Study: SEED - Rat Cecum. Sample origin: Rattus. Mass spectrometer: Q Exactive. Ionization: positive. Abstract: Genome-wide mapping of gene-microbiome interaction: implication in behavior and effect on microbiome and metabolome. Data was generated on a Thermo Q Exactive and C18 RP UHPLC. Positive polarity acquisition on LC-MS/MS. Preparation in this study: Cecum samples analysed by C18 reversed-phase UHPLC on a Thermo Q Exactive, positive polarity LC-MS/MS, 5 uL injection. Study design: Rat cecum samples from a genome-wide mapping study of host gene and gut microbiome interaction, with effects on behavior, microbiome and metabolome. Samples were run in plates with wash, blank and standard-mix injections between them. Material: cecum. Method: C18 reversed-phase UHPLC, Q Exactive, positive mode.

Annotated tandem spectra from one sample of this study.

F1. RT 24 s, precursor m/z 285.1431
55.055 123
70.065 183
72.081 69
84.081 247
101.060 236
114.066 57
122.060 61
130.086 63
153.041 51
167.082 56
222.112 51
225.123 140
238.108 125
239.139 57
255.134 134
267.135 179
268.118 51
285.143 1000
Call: Ion formula probably C13H21N2O5+.
Peaks: 285.143 C13H21N2O5+ precursor | 268.118 C13H18NO5+ (NH3 lost) | 267.135 C13H19N2O4+ (H2O lost) | 255.134 C12H19N2O4+ (CH2O lost) | 239.139 C12H19N2O3+ (CH2O2 lost) | 225.123 C11H17N2O3+ (C2H4O2 lost) | 222.112 C12H16NO3+ (CH5NO2 lost) | 167.082 C8H11N2O2+ | 130.086 C6H12NO2+ | 122.060 C7H8NO+ | 101.060 C5H9O2+ | 84.081 C5H10N+ | 72.081 C4H10N+ | 70.065 C4H8N+ | 55.055 C4H7+

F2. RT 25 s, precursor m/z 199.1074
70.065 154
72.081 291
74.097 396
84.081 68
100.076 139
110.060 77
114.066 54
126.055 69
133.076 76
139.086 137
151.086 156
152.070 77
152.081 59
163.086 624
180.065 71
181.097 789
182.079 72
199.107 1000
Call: Composition C9H15N2O3+; not identified further.
Peaks: 199.107 C9H15N2O3+ precursor | 181.097 C9H13N2O2+ (H2O lost) | 163.086 C9H11N2O+ (2 H2O lost) | 152.070 C8H10NO2+ (CH5NO lost) | 151.086 C8H11N2O+ (CH4O2 lost) | 139.086 C7H11N2O+ (C2H4O2 lost) | 133.076 C8H9N2+ (CH6O3 lost) | 126.055 C6H8NO2+ (C3H7NO lost) | 110.060 C6H8NO+ (C3H7NO2 lost) | 100.076 C5H10NO+ (C4H5NO2 lost) | 84.081 C5H10N+ | 74.097 C4H12N+ | 72.081 C4H10N+ | 70.065 C4H8N+

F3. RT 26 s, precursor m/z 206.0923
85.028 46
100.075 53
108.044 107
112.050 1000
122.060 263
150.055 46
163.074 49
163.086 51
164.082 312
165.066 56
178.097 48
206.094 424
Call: Ion formula probably C10H12N3O2+.
Peaks: 206.094 C10H12N3O2+ precursor | 178.097 C9H12N3O+ (CO lost) | 165.066 C8H9N2O2+ (C2H3N lost) | 164.082 C8H10N3O+ (C2H2O lost) | 163.086 C9H11N2O+ (HNCO lost) | 150.055 C8H8NO2+ (C2H4N2 lost) | 122.060 C7H8NO+ (C3H4N2O lost) | 112.050 C4H6N3O+ (C6H6O lost) | 108.044 C6H6NO+ (C4H6N2O lost) | 85.028 C4H5O2+

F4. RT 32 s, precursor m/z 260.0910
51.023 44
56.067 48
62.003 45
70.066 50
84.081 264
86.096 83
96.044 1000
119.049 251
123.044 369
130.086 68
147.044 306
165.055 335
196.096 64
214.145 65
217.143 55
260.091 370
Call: C14H14NO4+; most likely C14H14NO4 as [M]+. No structure assigned.
Peaks: 260.091 C14H14NO4+ precursor | 165.055 C9H9O3+ (C5H5NO lost) | 147.044 C9H7O2+ | 123.044 C7H7O2+ | 119.049 C8H7O+ | 96.044 C5H6NO+ | 70.066 C4H8N+ | 62.003 C4N+ | 51.023 C4H3+
Structure candidates for C14H14NO4 [M]+, most likely first: O=C(O)C(Cc1ccc(O)cc1)[n+]1cccc(O)c1 (in silico) 0.22 | none of these 0.78

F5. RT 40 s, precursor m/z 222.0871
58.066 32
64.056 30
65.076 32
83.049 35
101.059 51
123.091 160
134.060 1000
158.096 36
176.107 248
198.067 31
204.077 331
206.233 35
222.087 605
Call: C10H12N3O3+; most likely C10H11N3O3 as [M+H]+. No structure assigned.
Peaks: 222.087 C10H12N3O3+ precursor | 204.077 C10H10N3O2+ (H2O lost) | 134.060 C8H8NO+ (C2H4N2O2 lost) | 123.091 C7H11N2+ (C3HNO3 lost) | 101.059 C5H9O2+

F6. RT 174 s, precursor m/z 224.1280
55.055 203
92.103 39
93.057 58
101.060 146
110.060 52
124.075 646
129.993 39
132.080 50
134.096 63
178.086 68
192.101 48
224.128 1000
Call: Composition C12H18NO3+; not identified further.
Peaks: 224.128 C12H18NO3+ precursor | 192.101 C11H14NO2+ (CH4O lost) | 178.086 C10H12NO2+ (C2H6O lost) | 134.096 C9H12N+ (C3H6O3 lost) | 132.080 C9H10N+ (C3H8O3 lost) | 124.075 C7H10NO+ | 110.060 C6H8NO+ | 101.060 C5H9O2+ | 55.055 C4H7+

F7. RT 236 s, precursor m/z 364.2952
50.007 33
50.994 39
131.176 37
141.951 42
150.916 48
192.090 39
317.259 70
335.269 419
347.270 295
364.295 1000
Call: Composition C21H38N3O2+; not identified further.
Peaks: 364.295 C21H38N3O2+ precursor | 347.270 C21H35N2O2+ (NH3 lost) | 335.269 C20H35N2O2+ (CH3N lost) | 317.259 C20H33N2O+ (CH5NO lost)

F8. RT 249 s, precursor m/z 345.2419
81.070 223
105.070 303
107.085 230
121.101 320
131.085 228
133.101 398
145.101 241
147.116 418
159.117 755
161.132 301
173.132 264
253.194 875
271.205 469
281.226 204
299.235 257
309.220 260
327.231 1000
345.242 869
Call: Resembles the [M+H]+ spectrum of 9-acetyl-17-hydroxy-10,14-dimethyl-20-oxahexacyclo[11.9.0.0<2,10>.0<4,9>.0<14, 19>.0<19,21>]docosane (CC(=O)C12CCCCC1CC1C3CC4OC45CC(O)CCC5(C)C3CCC12C, m/z 387.2894); the precursor differs by -C3H6. Formula C22H32O3, [M+H]+. The formula is firmer than the structure.
Peaks: 345.242 C22H33O3+ precursor | 327.231 C22H31O2+ (H2O lost) | 309.220 C22H29O+ (2 H2O lost) | 173.132 C13H17+ | 161.132 C12H17+ | 159.117 C12H15+ | 147.116 C11H15+ | 145.101 C11H13+ | 133.101 C10H13+ | 131.085 C10H11+ | 121.101 C9H13+ | 107.085 C8H11+ | 105.070 C8H9+ | 81.070 C6H9+

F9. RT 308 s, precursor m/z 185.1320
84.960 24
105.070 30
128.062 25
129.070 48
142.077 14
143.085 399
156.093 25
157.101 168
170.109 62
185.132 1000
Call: Composition C14H17+; not identified further.
Peaks: 185.132 C14H17+ precursor | 170.109 C13H14+• | 157.101 C12H13+ (C2H4 lost) | 143.085 C11H11+ (C3H6 lost) | 129.070 C10H9+ (C4H8 lost) | 105.070 C8H9+ (C6H8 lost)

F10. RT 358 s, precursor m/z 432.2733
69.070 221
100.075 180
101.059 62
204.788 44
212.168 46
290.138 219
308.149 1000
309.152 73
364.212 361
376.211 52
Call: Ion formula probably C25H38NO5+.
Peaks: 376.211 C21H30NO5+ (C4H8 lost) | 364.212 C20H30NO5+ (C5H8 lost) | 308.149 C16H22NO5+ | 290.138 C16H20NO4+ | 101.059 C5H9O2+ | 100.075 C5H10NO+ | 69.070 C5H9+

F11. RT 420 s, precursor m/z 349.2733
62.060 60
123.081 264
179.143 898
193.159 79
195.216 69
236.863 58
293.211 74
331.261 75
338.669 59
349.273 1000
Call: Composition C22H37O3+; not identified further.
Peaks: 349.273 C22H37O3+ precursor | 293.211 C18H29O3+ (C4H8 lost) | 193.159 C13H21O+ | 179.143 C12H19O+ | 123.081 C8H11O+
